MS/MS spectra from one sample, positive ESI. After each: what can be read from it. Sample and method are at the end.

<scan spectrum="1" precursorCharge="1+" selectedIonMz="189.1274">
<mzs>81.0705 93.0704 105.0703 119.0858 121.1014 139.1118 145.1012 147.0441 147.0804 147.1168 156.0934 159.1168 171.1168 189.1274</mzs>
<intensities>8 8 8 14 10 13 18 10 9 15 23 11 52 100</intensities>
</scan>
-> Ion formula C13H17O+; adduct and structure open. Estimated probability 1.00. Eluted at 7.2 min.
Annotated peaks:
  189.1274: C13H17O+ precursor
  171.1168: C13H15+ (loss of H2O)
  159.1168: C12H15+ (loss of CH2O)
  156.0934: C12H12+•
  147.1168: C11H15+ (loss of C2H2O)
  147.0804: C10H11O+ (loss of C3H6)
  145.1012: C11H13+ (loss of C2H4O)
  139.1118: C9H15O+ (loss of C4H2)
  121.1014: C9H13+ (loss of C4H4O)
  119.0858: C9H11+ (loss of C4H6O)
  105.0703: C8H9+ (loss of C5H8O)
  93.0704: C7H9+ (loss of C6H8O)
  81.0705: C6H9+ (loss of C7H8O)

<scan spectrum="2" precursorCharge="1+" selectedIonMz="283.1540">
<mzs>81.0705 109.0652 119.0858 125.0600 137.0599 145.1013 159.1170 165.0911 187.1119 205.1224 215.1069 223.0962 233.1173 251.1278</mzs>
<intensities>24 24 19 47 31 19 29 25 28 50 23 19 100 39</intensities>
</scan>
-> Ion formula C15H23O5+; adduct and structure open. Estimated probability 1.00. Eluted at 7.1 min.
Annotated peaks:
  251.1278: C14H19O4+ (loss of CH4O)
  233.1173: C14H17O3+ (loss of CH6O2)
  223.0962: C12H15O4+ (loss of C3H8O)
  215.1069: C14H15O2+ (loss of CH8O3)
  205.1224: C13H17O2+ (loss of C2H6O3)
  187.1119: C13H15O+ (loss of C2H8O4)
  165.0911: C10H13O2+ (loss of C5H10O3)
  159.1170: C12H15+ (loss of C3H8O5)
  145.1013: C11H13+ (loss of C4H10O5)
  137.0599: C8H9O2+ (loss of C7H14O3)
  125.0600: C7H9O2+ (loss of C8H14O3)
  119.0858: C9H11+ (loss of C6H12O5)
  109.0652: C7H9O+ (loss of C8H14O4)
  81.0705: C6H9+

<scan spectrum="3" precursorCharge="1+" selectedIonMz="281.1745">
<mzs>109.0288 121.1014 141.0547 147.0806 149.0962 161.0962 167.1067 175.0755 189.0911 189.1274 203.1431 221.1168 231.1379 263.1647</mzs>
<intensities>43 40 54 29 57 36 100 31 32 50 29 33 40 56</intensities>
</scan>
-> Ion formula C16H25O4+; adduct and structure open. Estimated probability 1.00. Eluted at 7.2 min.
Annotated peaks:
  263.1647: C16H23O3+ (loss of H2O)
  231.1379: C15H19O2+ (loss of CH6O2)
  221.1168: C13H17O3+ (loss of C3H8O)
  203.1431: C14H19O+ (loss of C2H6O3)
  189.1274: C13H17O+ (loss of C3H8O3)
  167.1067: C10H15O2+ (loss of C6H10O2)
  161.0962: C11H13O+ (loss of C5H12O3)
  149.0962: C10H13O+ (loss of C6H12O3)
  147.0806: C10H11O+ (loss of C6H14O3)
  141.0547: C7H9O3+ (loss of C9H16O)
  121.1014: C9H13+ (loss of C7H12O4)
  109.0288: C6H5O2+ (loss of C10H20O2)

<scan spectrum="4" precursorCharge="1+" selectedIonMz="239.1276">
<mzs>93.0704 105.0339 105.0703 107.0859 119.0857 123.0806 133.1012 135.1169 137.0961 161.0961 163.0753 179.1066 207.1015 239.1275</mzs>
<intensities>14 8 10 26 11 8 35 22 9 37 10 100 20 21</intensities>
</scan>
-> Ion C13H19O4+, likely [M+H]+ of C13H18O4; structure open. Estimated probability 0.93. Eluted at 7.2 min.
Annotated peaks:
  239.1275: C13H19O4+ precursor
  207.1015: C12H15O3+ (loss of CH4O)
  179.1066: C11H15O2+ (loss of C2H4O2)
  163.0753: C10H11O2+ (loss of C3H8O2)
  161.0961: C11H13O+ (loss of C2H6O3)
  137.0961: C9H13O+ (loss of C4H6O3)
  135.1169: C10H15+ (loss of C3H4O4)
  133.1012: C10H13+ (loss of C3H6O4)
  123.0806: C8H11O+ (loss of C5H8O3)
  119.0857: C9H11+ (loss of C4H8O4)
  107.0859: C8H11+ (loss of C5H8O4)
  105.0703: C8H9+ (loss of C5H10O4)
  105.0339: C7H5O+ (loss of C6H14O3)
  93.0704: C7H9+ (loss of C6H10O4)

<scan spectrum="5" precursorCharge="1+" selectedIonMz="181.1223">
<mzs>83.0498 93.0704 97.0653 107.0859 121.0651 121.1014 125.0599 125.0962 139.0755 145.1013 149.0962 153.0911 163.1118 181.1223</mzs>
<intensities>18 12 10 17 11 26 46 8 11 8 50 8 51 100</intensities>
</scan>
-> Ion formula C11H17O2+; adduct and structure open. Estimated probability 1.00. Eluted at 7.1 min.
Annotated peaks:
  181.1223: C11H17O2+ precursor
  163.1118: C11H15O+ (loss of H2O)
  153.0911: C9H13O2+ (loss of C2H4)
  149.0962: C10H13O+ (loss of CH4O)
  145.1013: C11H13+ (loss of 2 H2O)
  139.0755: C8H11O2+ (loss of C3H6)
  125.0962: C8H13O+ (loss of C3H4O)
  125.0599: C7H9O2+ (loss of C4H8)
  121.1014: C9H13+ (loss of C2H4O2)
  121.0651: C8H9O+ (loss of C3H8O)
  107.0859: C8H11+ (loss of C3H6O2)
  97.0653: C6H9O+ (loss of C5H8O)
  93.0704: C7H9+ (loss of C4H8O2)
  83.0498: C5H7O+ (loss of C6H10O)

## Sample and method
Species named by the depositors: Lingulodinium
Acquired on: Q Exactive
Material: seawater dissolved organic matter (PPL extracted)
Setting: coastal pier, red tide bloom
Method: positive mode
Dataset: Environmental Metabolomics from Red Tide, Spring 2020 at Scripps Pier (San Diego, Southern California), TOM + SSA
